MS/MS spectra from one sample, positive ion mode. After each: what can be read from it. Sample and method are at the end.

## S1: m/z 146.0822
84.082 : 1000 C5H10N+ (loss of CH2O3)
144.103 : 509
85.059 : 172
91.056 : 117
146.082 : 113 C6H12NO3+ (precursor)
128.071 : 80 C6H10NO2+ (loss of H2O)
86.061 : 69
82.066 : 56 C5H8N+ (loss of CH2O2 + H2O)
67.017 : 48
119.050 : 43
85.085 : 43
98.061 : 42 C5H8NO+ (loss of CH4O2)
65.041 : 42
102.057 : 38
99.067 : 29
87.055 : 24
Identity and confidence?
Ion C6H12NO3+, likely [M+H]+ of C6H11NO3; structure open. Estimated probability 0.92. tR 21 s.

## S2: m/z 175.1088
87.045 : 1000 C4H7O2+ (loss of C3H8N2O)
71.061 : 778 C3H7N2+
86.061 : 245 C4H8NO+ (loss of C3H7NO2)
84.045 : 146 C4H6NO+ (loss of C3H9NO2)
111.057 : 89 C5H7N2O+ (loss of C2H8O2)
125.072 : 89 C6H9N2O+ (loss of CH6O2)
97.077 : 73 C5H9N2+ (loss of C2H6O3)
69.034 : 66 C4H5O+
130.068 : 65
88.088 : 64
98.062 : 55 C5H8NO+ (loss of C2H7NO2)
143.081 : 49
158.080 : 44
104.070 : 39
83.060 : 36
126.074 : 36
74.025 : 35
88.048 : 34
72.056 : 33
116.071 : 31
131.065 : 28
128.071 : 25
Which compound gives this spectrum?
Ion C7H15N2O3+, likely [M+H]+ of C7H14N2O3; structure open. Estimated probability 0.94. tR 21 s.
Possible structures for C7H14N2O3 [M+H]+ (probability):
4-(3-aminopropanoylamino)butanoic acid, NCCC(=O)NCCCC(=O)O 26%
Theanine, CCNC(=O)CCC(N)C(=O)O 4%
something else 70%

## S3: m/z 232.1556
85.029 : 1000 C4H5O2+
144.102 : 112 C7H14NO2+ (loss of C4H8O2)
173.082 : 103 C8H13O4+ (loss of C3H9N)
232.153 : 75
86.032 : 42
129.079 : 42
87.033 : 23
85.059 : 23
188.072 : 21
Which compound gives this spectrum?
Lipid: CAR 4:0 (C11H21NO4, [M+H]+). The spectrum gives chain length, not branching or attachment site. tR 46 s.

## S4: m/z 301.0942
255.088 : 1000 C13H11N4O2+ (loss of CH2O2)
146.024 : 644
237.078 : 153 C13H9N4O+ (loss of CH2O2 + H2O)
256.092 : 124
147.027 : 100
136.050 : 59
132.103 : 58
86.098 : 45
283.084 : 34
120.046 : 34
289.046 : 33
121.031 : 31
145.063 : 26
143.119 : 24
257.094 : 22
238.081 : 21
Annotation?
Ion C14H13N4O4+, likely [M+H]+ of C14H12N4O4; structure open. Estimated probability 0.95. tR 55 s.
Possible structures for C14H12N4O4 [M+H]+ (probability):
O=C(O)C(Cc1cnc[nH]1)n1c(=O)[nH]c2ccccc2c1=O (in silico) 18%
something else 82%

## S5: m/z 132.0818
117.058 : 1000 C8H7N+•
130.065 : 561
115.054 : 309 C9H7+ (loss of NH3)
79.054 : 135 C6H7+ (loss of C3H3N)
132.079 : 114
77.040 : 104 C6H5+ (loss of C3H5N)
103.057 : 84
118.063 : 82
89.041 : 80
105.040 : 71
106.065 : 67 C7H8N+ (loss of C2H2)
102.048 : 57
What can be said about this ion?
Ion formula C9H10N+; adduct and structure open. Possibly formed in the source. Estimated probability 1.00. tR 66 s.

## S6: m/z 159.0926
117.058 : 1000 C8H7N+•
132.081 : 856
130.066 : 825 C9H8N+ (loss of CH3N)
115.055 : 697 C9H7+ (loss of CH4N2)
142.065 : 331
131.072 : 202
116.051 : 191 C8H6N+ (loss of C2H5N)
159.090 : 161
105.071 : 156 C8H9+ (loss of C2H2N2)
103.055 : 120 C8H7+ (loss of C2H4N2)
140.049 : 112
118.063 : 105
133.084 : 105
143.071 : 90
72.082 : 89
157.077 : 80
100.075 : 64
83.049 : 60
104.052 : 56
106.066 : 53 C7H8N+ (loss of C3H3N)
131.097 : 50
105.042 : 49
What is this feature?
Ion C10H11N2+, likely [M+H]+ of C10H10N2; structure open. Likely class: Indoles and derivatives. Estimated probability 0.94. tR 67 s.
Possible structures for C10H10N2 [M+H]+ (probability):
1,2,3,4-tetrahydropyrrolo[2,3-b]indole, c1ccc2c3c([nH]c2c1)NCC3 39%
3-(aziridin-2-yl)-1H-indole, c1ccc2c(C3CN3)c[nH]c2c1 10%
2-(1H-indol-3-yl)ethanimine, N=CCc1c[nH]c2ccccc12 6%
something else 45%

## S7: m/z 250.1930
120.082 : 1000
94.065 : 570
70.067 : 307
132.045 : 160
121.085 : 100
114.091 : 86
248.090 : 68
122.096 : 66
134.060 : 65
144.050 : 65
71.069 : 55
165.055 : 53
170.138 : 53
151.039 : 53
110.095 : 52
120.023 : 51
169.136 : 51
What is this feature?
Not annotated. tR 71 s.

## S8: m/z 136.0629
119.036 : 1000 C5H3N4+ (loss of NH3)
136.062 : 520 C5H6N5+ (precursor)
92.025 : 230 C4H2N3+ (loss of CH4N2)
120.039 : 89
94.041 : 83 C4H4N3+ (loss of CH2N2)
67.030 : 60 C3H3N2+ (loss of C2H3N3)
79.057 : 28
What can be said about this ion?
Ion formula C5H6N5+; adduct and structure open. Likely class: Imidazopyrimidines. Estimated probability 1.00. tR 75 s.

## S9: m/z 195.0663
93.034 : 1000 C6H5O+
125.061 : 718 C7H9O2+ (loss of C3H2O2)
153.056 : 513 C8H9O3+ (loss of C2H2O)
91.055 : 359 C7H7+
135.046 : 354 C8H7O2+ (loss of C2H4O2)
110.037 : 269 C6H6O2+•
65.040 : 239 C5H5+
111.045 : 167 C6H7O2+ (loss of C4H4O2)
89.039 : 126 C7H5+
134.037 : 109 C8H6O2+•
117.035 : 102 C8H5O+ (loss of C2H6O3)
150.067 : 96
107.050 : 95 C7H7O+ (loss of C3H4O3)
126.064 : 86
119.051 : 69 C8H7O+ (loss of C2H4O3)
149.060 : 64 C9H9O2+ (loss of CH2O2)
94.038 : 54
154.059 : 48
177.055 : 43 C10H9O3+ (loss of H2O)
136.051 : 43
145.029 : 33
108.055 : 24
What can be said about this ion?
Ion C10H11O4+, likely [M+H]+ of C10H10O4; structure open. Estimated probability 0.93. tR 88 s.
Possible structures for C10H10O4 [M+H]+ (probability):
Vanillin acetate, COc1cc(C=O)ccc1OC(C)=O 44%
3-acetyl-4-hydroxy-5-methoxybenzaldehyde, COc1cc(C=O)cc(C(C)=O)c1O 5%
COc1cc(C(C)=O)ccc1OC=O (in silico) 4%
4-(1,3-dioxol-2-yl)-2-methoxyphenol, COc1cc(C2OC=CO2)ccc1O 3%
something else 44%

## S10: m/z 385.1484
209.116 : 1000 C10H18NaO3+
385.149 : 336 C16H26NaO9+ (precursor)
146.060 : 202
210.119 : 112
192.066 : 97
199.020 : 81
191.107 : 51 C10H16NaO2+
153.054 : 46 C6H10NaO3+
367.140 : 44 C16H24NaO8+ (loss of H2O)
217.035 : 36
147.068 : 27
Best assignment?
Ion C16H26NaO9+, likely [M+Na]+ of C16H26O9; structure open. Estimated probability 0.93. tR 95 s.

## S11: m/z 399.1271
223.095 : 1000 C10H16NaO4+
199.022 : 320 C6H8NaO6+
399.128 : 203 C16H24NaO10+ (precursor)
224.099 : 159
195.089 : 85 C7H15O6+
181.011 : 52
227.128 : 32
235.028 : 31
210.109 : 30
253.036 : 26
200.026 : 21
Best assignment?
Ion C16H24NaO10+, likely [M+Na]+ of C16H24O10; structure open. Estimated probability 0.94. tR 138 s.

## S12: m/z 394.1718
165.092 : 1000 C10H13O2+
141.020 : 562 C6H5O4+
109.102 : 404 C8H13+
137.098 : 284 C9H13O+
107.052 : 259
159.030 : 191 C6H7O5+
147.081 : 158 C10H11O+
123.045 : 121 C7H7O2+
341.124 : 112 C16H21O8+ (loss of 2 H2O + NH3)
131.035 : 109 C5H7O4+
119.087 : 87 C9H11+
163.029 : 84
253.038 : 84
166.093 : 82
183.102 : 81 C10H15O3+
221.078 : 77
271.072 : 75
235.030 : 71
142.021 : 64
154.022 : 58
184.105 : 58
85.030 : 53
Best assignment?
Ion C16H28NO10+, likely [M+NH4]+ of C16H24O10; structure open. Estimated probability 0.97. tR 139 s.

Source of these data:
Organism or sample type: Homo sapiens
Acquired on: maXis
Method: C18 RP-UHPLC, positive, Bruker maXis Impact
Treatment: after probiotic supplement
Clinical group: pregnant
Material: urine
Title: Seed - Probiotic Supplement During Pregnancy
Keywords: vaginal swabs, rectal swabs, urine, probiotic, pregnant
